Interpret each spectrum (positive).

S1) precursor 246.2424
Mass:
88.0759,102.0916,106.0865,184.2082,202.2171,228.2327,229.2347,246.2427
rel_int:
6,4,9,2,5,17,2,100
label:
-,-,-,-,C12H28NO+ loss of C2H4O,C14H30NO+ loss of H2O,-,C14H32NO2+ (precursor)
Ion formula C14H32NO2+; adduct and structure open. Estimated probability 1.00. Elutes at 5.0 min.

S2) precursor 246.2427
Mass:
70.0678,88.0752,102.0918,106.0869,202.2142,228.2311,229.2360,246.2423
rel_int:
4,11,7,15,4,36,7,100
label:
-,-,-,-,-,C14H30NO+ loss of H2O,-,C14H32NO2+ (precursor)
Ion formula C14H32NO2+; adduct and structure open. Estimated probability 1.00. Elutes at 5.1 min.

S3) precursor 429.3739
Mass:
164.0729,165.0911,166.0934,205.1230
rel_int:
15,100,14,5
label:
-,C10H13O2+,-,C13H17O2+
Ion formula C29H49O2+; adduct and structure open. Estimated probability 0.91. Elutes at 8.5 min.

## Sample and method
MS platform: maXis
Study design: Untargeted LC-MS/MS metabolomics of non-fermented liquid foods and beverages such as sauces, juices, milks and sodas, from the Global FoodOmics project. Samples are ethanol extracts of diverse food items, with blanks and a standard mix as controls.
Run type: blank
Method: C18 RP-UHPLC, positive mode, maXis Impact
Project: GFOP - Food - Plate8 normalLQ
